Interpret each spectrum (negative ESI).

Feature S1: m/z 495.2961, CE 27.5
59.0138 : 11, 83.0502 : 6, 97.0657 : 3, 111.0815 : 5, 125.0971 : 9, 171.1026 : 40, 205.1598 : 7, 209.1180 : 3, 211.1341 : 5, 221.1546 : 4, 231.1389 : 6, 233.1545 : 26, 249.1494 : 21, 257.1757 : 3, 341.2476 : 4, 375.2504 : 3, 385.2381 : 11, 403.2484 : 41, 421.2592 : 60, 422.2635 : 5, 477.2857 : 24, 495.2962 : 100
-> Ion formula C27H43O8-; adduct and structure open.
Peaks:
  59.0138 C2H3O2-
  83.0502 C5H7O-
  97.0657 C6H9O-
  111.0815 C7H11O-
  125.0971 C8H13O-
  171.1026 C9H15O3-
  205.1598 C14H21O-
  209.1180 C12H17O3-
  211.1341 C12H19O3-
  221.1546 C14H21O2-
  231.1389 C15H19O2-
  233.1545 C15H21O2-
  249.1494 C15H21O3-
  257.1757 C14H25O4-
  341.2476 C23H33O2-
  385.2381 C24H33O4-
  403.2484 C24H35O5- (C3H8O3 lost)
  421.2592 C24H37O6- (C3H6O2 lost)
  477.2857 C27H41O7- (H2O lost)
  495.2962 precursor

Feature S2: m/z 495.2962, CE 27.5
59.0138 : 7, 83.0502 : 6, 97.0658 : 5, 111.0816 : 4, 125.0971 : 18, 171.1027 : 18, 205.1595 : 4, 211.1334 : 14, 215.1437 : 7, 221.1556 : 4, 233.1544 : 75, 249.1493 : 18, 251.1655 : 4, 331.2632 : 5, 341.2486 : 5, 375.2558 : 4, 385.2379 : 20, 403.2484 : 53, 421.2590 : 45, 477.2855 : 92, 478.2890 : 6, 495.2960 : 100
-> Ion formula C27H43O8-; adduct and structure open.
Peaks:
  59.0138 C2H3O2-
  83.0502 C5H7O-
  97.0658 C6H9O-
  111.0816 C7H11O-
  125.0971 C8H13O-
  171.1027 C9H15O3-
  205.1595 C14H21O-
  211.1334 C12H19O3-
  215.1437 C15H19O-
  221.1556 C14H21O2-
  233.1544 C15H21O2-
  249.1493 C15H21O3-
  251.1655 C15H23O3-
  341.2486 C23H33O2-
  375.2558 C23H35O4-
  385.2379 C24H33O4-
  403.2484 C24H35O5- (C3H8O3 lost)
  421.2590 C24H37O6- (C3H6O2 lost)
  477.2855 C27H41O7- (H2O lost)
  495.2960 precursor

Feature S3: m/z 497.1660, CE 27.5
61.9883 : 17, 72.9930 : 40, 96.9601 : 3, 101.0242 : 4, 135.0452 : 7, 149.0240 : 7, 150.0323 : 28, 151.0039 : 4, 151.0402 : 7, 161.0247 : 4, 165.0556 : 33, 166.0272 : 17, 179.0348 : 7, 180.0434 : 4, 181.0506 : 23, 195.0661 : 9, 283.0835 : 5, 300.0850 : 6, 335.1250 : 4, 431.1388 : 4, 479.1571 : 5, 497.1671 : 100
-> Ion formula C23H29O12-; adduct and structure open.
Peaks:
  72.9930 C2HO3-
  101.0242 C4H5O3-
  135.0452 C8H7O2-
  149.0240 C8H5O3-
  150.0323 C8H6O3-•
  151.0402 C8H7O3-
  161.0247 C9H5O3-
  165.0556 C9H9O3-
  166.0272 C8H6O4-•
  179.0348 C9H7O4-
  181.0506 C9H9O4-
  195.0661 C10H11O4-
  283.0835 C13H15O7-
  300.0850 C13H16O8-•
  479.1571 C23H27O11- (H2O lost)
  497.1671 precursor

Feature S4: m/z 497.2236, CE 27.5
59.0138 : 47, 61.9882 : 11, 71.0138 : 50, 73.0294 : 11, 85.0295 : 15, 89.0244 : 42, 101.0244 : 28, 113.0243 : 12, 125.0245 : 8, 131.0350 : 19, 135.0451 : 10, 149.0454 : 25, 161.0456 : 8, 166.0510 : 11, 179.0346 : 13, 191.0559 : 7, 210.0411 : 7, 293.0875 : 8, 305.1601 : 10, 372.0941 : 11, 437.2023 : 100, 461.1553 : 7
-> Ion formula C21H37O13-; adduct and structure open.
Peaks:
  59.0138 C2H3O2-
  71.0138 C3H3O2-
  73.0294 C3H5O2-
  85.0295 C4H5O2-
  89.0244 C3H5O3-
  101.0244 C4H5O3-
  113.0243 C5H5O3-
  125.0245 C6H5O3-
  131.0350 C5H7O4-
  135.0451 C8H7O2-
  149.0454 C5H9O5-
  161.0456 C6H9O5-
  179.0346 C9H7O4-
  191.0559 C7H11O6-
  293.0875 C11H17O9-
  305.1601 C14H25O7-
  437.2023 C19H33O11- (C2H4O2 lost)

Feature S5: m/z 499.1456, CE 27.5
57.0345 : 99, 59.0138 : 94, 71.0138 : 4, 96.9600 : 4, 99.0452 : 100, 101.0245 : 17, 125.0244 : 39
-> C22H27O13-; most likely C22H28O13 as [M-H]-. No structure assigned.
Peaks:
  57.0345 C3H5O-
  59.0138 C2H3O2-
  71.0138 C3H3O2-
  99.0452 C5H7O2-
  101.0245 C4H5O3-
  125.0244 C6H5O3-

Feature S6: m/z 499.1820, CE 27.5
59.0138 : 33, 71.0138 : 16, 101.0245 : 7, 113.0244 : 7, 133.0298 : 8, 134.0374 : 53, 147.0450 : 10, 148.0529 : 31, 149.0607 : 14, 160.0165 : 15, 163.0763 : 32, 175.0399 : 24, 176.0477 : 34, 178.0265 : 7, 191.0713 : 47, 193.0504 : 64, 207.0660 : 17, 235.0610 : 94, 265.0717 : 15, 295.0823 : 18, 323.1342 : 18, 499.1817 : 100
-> C23H31O12-; most likely C23H32O12 as [M-H]-. No structure assigned.
Peaks:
  59.0138 C2H3O2-
  71.0138 C3H3O2-
  101.0245 C4H5O3-
  113.0244 C5H5O3-
  133.0298 C8H5O2-
  134.0374 C8H6O2-•
  147.0450 C9H7O2-
  148.0529 C9H8O2-•
  149.0607 C9H9O2-
  163.0763 C10H11O2-
  175.0399 C10H7O3-
  176.0477 C10H8O3-•
  191.0713 C11H11O3-
  193.0504 C10H9O4-
  207.0660 C11H11O4-
  235.0610 C12H11O5-
  265.0717 C13H13O6-
  295.0823 C14H15O7-
  323.1342 C13H23O9-
  499.1817 precursor

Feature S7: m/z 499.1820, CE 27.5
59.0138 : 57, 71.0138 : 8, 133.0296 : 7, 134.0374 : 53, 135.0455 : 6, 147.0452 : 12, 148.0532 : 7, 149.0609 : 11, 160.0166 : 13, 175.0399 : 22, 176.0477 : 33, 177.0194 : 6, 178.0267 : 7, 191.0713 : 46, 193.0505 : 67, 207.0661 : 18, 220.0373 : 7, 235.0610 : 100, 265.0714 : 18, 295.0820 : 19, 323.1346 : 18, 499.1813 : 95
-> C23H31O12-; most likely C23H32O12 as [M-H]-. No structure assigned.
Peaks:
  59.0138 C2H3O2-
  71.0138 C3H3O2-
  133.0296 C8H5O2-
  134.0374 C8H6O2-•
  135.0455 C8H7O2-
  147.0452 C9H7O2-
  149.0609 C9H9O2-
  175.0399 C10H7O3-
  176.0477 C10H8O3-•
  177.0194 C9H5O4-
  191.0713 C11H11O3-
  193.0505 C10H9O4-
  207.0661 C11H11O4-
  235.0610 C12H11O5-
  265.0714 C13H13O6-
  295.0820 C14H15O7-
  323.1346 C13H23O9-
  499.1813 precursor

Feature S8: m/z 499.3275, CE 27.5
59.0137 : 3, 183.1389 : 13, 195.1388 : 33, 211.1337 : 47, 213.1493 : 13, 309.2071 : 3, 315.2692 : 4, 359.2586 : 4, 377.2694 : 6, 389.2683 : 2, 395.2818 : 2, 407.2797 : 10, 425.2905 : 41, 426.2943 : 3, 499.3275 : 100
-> Ion formula C27H47O8-; adduct and structure open.
Peaks:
  59.0137 C2H3O2-
  183.1389 C11H19O2-
  195.1388 C12H19O2-
  211.1337 C12H19O3-
  213.1493 C12H21O3-
  309.2071 C18H29O4-
  315.2692 C22H35O-
  377.2694 C23H37O4-
  395.2818 C23H39O5-
  407.2797 C24H39O5- (C3H8O3 lost)
  425.2905 C24H41O6- (C3H6O2 lost)
  499.3275 precursor

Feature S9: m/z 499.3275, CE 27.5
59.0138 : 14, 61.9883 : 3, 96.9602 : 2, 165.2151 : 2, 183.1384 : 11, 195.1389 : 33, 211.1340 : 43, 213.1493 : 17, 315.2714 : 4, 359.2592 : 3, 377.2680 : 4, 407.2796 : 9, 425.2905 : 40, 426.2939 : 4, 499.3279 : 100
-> Ion formula C27H47O8-; adduct and structure open.
Peaks:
  59.0138 C2H3O2-
  183.1384 C11H19O2-
  195.1389 C12H19O2-
  211.1340 C12H19O3-
  213.1493 C12H21O3-
  407.2796 C24H39O5- (C3H8O3 lost)
  425.2905 C24H41O6- (C3H6O2 lost)
  499.3279 precursor

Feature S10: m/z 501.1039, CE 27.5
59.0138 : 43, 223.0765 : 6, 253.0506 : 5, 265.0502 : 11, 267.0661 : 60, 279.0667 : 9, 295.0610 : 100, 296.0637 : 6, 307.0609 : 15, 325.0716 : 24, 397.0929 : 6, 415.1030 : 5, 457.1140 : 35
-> C24H21O12-; most likely C24H22O12 as [M-H]-. No structure assigned.
Peaks:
  59.0138 C2H3O2-
  223.0765 C15H11O2-
  253.0506 C15H9O4-
  265.0502 C16H9O4-
  267.0661 C16H11O4-
  279.0667 C17H11O4-
  295.0610 C17H11O5-
  307.0609 C18H11O5-
  325.0716 C18H13O6-
  397.0929 C21H17O8-
  415.1030 C21H19O9- (C3H2O3 lost)
  457.1140 C23H21O10- (CO2 lost)

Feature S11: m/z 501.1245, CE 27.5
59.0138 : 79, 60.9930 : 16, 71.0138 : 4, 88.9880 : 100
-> Ion formula probably C21H25O14-.
Peaks:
  59.0138 C2H3O2-
  60.9930 CHO3-
  71.0138 C3H3O2-
  88.9880 C2HO4-

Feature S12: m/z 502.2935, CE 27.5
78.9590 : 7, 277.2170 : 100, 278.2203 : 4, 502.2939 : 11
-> C25H45NO7P-; most likely C25H46NO7P as [M-H]-. No structure assigned. Class: Glycerophospholipids.
Structure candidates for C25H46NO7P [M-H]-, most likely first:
  CCC=CCC=CCC=CCCCCCCCC(=O)OCC(O)COP(=O)(O)OCCN(C)C 0.43
  something else 0.57
Peaks:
  78.9590 O3P-
  277.2170 C18H29O2-
  502.2939 precursor

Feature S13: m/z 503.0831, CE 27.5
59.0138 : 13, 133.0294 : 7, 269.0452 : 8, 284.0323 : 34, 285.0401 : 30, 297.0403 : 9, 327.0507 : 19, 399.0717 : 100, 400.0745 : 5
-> Ion formula probably C23H19O13-. Class: Flavonoids.
Structure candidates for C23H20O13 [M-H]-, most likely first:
  CC(=O)OC1C(O)C(Oc2c(-c3ccc(O)cc3)oc3cc(O)cc(O)c3c2=O)OC(C(=O)O)C1O 0.13
  CC(=O)OC1C(Oc2c(-c3ccc(O)cc3)oc3cc(O)cc(O)c3c2=O)OC(C(=O)O)C(O)C1O 0.07
  CC(=O)OC1C(Oc2cc(-c3cc(=O)c4c(O)cc(O)cc4o3)ccc2O)OC(C(=O)O)C(O)C1O 0.06
  something else 0.74
Peaks:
  59.0138 C2H3O2-
  133.0294 C8H5O2-
  269.0452 C15H9O5-
  284.0323 C15H8O6-•
  285.0401 C15H9O6-
  297.0403 C16H9O6-
  327.0507 C17H11O7-
  399.0717 C20H15O9-

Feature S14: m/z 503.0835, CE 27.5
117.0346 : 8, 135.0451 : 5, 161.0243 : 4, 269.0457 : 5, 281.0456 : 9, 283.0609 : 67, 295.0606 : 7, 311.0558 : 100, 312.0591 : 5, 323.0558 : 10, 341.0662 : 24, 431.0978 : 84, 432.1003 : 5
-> C23H19O13-; most likely C23H20O13 as [M-H]-. No structure assigned. Class: Flavonoids.
Peaks:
  117.0346 C8H5O-
  135.0451 C8H7O2-
  161.0243 C9H5O3-
  269.0457 C15H9O5-
  281.0456 C16H9O5-
  283.0609 C16H11O5-
  295.0606 C17H11O5-
  311.0558 C17H11O6-
  323.0558 C18H11O6-
  341.0662 C18H13O7-
  431.0978 C21H19O10- (C2O3 lost)

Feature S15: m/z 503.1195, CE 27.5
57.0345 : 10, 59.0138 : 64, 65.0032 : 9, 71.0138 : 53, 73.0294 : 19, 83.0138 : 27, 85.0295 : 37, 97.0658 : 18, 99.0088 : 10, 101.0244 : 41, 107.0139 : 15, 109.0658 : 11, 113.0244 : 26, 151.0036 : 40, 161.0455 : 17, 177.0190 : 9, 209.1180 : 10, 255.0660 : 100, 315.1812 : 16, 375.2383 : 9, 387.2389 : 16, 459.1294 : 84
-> C24H23O12-; most likely C24H24O12 as [M-H]-. No structure assigned.
Structure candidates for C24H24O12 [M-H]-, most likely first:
  O=C(O)CC(=O)OCC1OC(Oc2cc(O)c3c(c2)OC(c2ccccc2)CC3=O)C(O)C(O)C1O (in silico) 0.19
  something else 0.81
Peaks:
  57.0345 C3H5O-
  59.0138 C2H3O2-
  65.0032 C4HO-
  71.0138 C3H3O2-
  73.0294 C3H5O2-
  83.0138 C4H3O2-
  85.0295 C4H5O2-
  97.0658 C6H9O-
  99.0088 C4H3O3-
  101.0244 C4H5O3-
  109.0658 C7H9O-
  113.0244 C5H5O3-
  161.0455 C6H9O5-
  177.0190 C9H5O4-
  209.1180 C12H17O3-
  255.0660 C15H11O4-
  459.1294 C23H23O10- (CO2 lost)

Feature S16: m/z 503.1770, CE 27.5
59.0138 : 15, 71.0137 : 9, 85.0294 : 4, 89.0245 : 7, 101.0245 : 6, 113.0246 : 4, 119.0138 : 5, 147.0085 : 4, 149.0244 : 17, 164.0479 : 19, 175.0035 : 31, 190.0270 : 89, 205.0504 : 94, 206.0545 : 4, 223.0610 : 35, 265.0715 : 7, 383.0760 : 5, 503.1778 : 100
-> Ion formula C22H31O13-; adduct and structure open. Class: Fatty Acyls.
Peaks:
  59.0138 C2H3O2-
  71.0137 C3H3O2-
  85.0294 C4H5O2-
  89.0245 C3H5O3-
  101.0245 C4H5O3-
  113.0246 C5H5O3-
  149.0244 C8H5O3-
  164.0479 C9H8O3-•
  190.0270 C10H6O4-•
  205.0504 C11H9O4-
  223.0610 C11H11O5-
  265.0715 C13H13O6-
  503.1778 precursor

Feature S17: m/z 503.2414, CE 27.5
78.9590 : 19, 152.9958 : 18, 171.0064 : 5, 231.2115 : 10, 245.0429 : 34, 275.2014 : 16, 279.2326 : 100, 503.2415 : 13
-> Lipid: LPG 18:4 (C24H41O9P, [M-H]-).
Peaks:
  78.9590 O3P-
  152.9958 C3H6O5P-
  171.0064 C3H8O6P-
  231.2115 C17H27-
  245.0429 C6H14O8P-
  275.2014 C18H27O2-
  279.2326 C18H31O2-
  503.2415 precursor

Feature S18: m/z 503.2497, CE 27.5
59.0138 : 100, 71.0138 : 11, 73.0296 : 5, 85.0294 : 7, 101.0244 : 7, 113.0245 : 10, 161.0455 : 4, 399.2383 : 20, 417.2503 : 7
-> Ion formula C24H39O11-; adduct and structure open. Class: Prenol lipids.
Peaks:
  59.0138 C2H3O2-
  71.0138 C3H3O2-
  73.0296 C3H5O2-
  85.0294 C4H5O2-
  101.0244 C4H5O3-
  113.0245 C5H5O3-
  161.0455 C6H9O5-
  399.2383 C21H35O7-
  417.2503 C21H37O8- (C3H2O3 lost)

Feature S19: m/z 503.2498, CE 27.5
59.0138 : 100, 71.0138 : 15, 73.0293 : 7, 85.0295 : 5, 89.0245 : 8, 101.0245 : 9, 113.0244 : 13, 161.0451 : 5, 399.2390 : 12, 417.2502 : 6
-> Ion formula C24H39O11-; adduct and structure open. Class: Prenol lipids.
Peaks:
  59.0138 C2H3O2-
  71.0138 C3H3O2-
  73.0293 C3H5O2-
  85.0295 C4H5O2-
  89.0245 C3H5O3-
  101.0245 C4H5O3-
  113.0244 C5H5O3-
  161.0451 C6H9O5-
  399.2390 C21H35O7-
  417.2502 C21H37O8- (C3H2O3 lost)

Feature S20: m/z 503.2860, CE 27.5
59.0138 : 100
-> Precursor ion composition C25H43O10-; no structure assigned.
Peaks:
  59.0138 C2H3O2-

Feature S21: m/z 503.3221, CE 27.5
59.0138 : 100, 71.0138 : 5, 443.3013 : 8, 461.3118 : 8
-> Ion formula C26H47O9-; adduct and structure open. Class: Fatty Acyls.
Peaks:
  59.0138 C2H3O2-
  71.0138 C3H3O2-
  443.3013 C24H43O7- (C2H4O2 lost)
  461.3118 C24H45O8- (C2H2O lost)

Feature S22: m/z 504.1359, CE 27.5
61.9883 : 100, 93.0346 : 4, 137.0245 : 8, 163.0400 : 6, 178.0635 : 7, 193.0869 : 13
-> Formula only (level 4): ion C20H26NO14-; adduct uncertain.
Peaks:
  93.0346 C6H5O-
  137.0245 C7H5O3-
  163.0400 C9H7O3-
  193.0869 C11H13O3-

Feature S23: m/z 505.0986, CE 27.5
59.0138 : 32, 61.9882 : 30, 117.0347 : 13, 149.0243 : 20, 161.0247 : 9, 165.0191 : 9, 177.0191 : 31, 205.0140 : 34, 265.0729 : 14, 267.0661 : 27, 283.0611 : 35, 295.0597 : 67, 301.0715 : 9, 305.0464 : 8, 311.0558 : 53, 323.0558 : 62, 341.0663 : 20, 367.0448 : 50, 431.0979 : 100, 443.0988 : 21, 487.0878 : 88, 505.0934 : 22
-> Ion formula C23H21O13-; adduct and structure open.
Peaks:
  59.0138 C2H3O2-
  117.0347 C8H5O-
  149.0243 C8H5O3-
  161.0247 C9H5O3-
  165.0191 C8H5O4-
  177.0191 C9H5O4-
  265.0729 C13H13O6-
  267.0661 C16H11O4-
  283.0611 C16H11O5-
  301.0715 C16H13O6-
  311.0558 C17H11O6-
  323.0558 C18H11O6-
  341.0663 C18H13O7-
  431.0979 C21H19O10- (C2H2O3 lost)
  443.0988 C22H19O10- (CH2O3 lost)
  487.0878 C23H19O12- (H2O lost)
  505.0934 precursor

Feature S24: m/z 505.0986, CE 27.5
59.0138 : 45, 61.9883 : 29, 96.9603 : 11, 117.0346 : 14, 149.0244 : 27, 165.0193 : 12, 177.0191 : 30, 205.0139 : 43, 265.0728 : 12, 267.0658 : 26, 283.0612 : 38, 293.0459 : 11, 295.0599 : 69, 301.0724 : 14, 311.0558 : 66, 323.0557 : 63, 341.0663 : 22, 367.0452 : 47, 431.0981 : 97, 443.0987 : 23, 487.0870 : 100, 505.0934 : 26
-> Ion formula C23H21O13-; adduct and structure open.
Peaks:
  59.0138 C2H3O2-
  117.0346 C8H5O-
  149.0244 C8H5O3-
  165.0193 C8H5O4-
  177.0191 C9H5O4-
  265.0728 C13H13O6-
  267.0658 C16H11O4-
  283.0612 C16H11O5-
  293.0459 C17H9O5-
  301.0724 C16H13O6-
  311.0558 C17H11O6-
  323.0557 C18H11O6-
  341.0663 C18H13O7-
  367.0452 C19H11O8-
  431.0981 C21H19O10- (C2H2O3 lost)
  443.0987 C22H19O10- (CH2O3 lost)
  487.0870 C23H19O12- (H2O lost)
  505.0934 precursor

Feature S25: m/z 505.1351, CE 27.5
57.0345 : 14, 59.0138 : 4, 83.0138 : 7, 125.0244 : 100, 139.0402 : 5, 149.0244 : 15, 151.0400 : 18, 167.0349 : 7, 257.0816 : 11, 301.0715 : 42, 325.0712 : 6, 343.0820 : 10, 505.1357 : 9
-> C24H25O12-; most likely C24H26O12 as [M-H]-. No structure assigned.
Peaks:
  57.0345 C3H5O-
  59.0138 C2H3O2-
  83.0138 C4H3O2-
  125.0244 C6H5O3-
  139.0402 C7H7O3-
  149.0244 C8H5O3-
  151.0400 C8H7O3-
  167.0349 C8H7O4-
  257.0816 C15H13O4-
  301.0715 C16H13O6-
  325.0712 C18H13O6-
  343.0820 C18H15O7-
  505.1357 precursor

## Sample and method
Organism listed for the study: Erythrina variegata
Mass spectrometer: Q Exactive
Dataset: Reference metabolome of Erythrina variegata, several tissues, redundant spectra removed
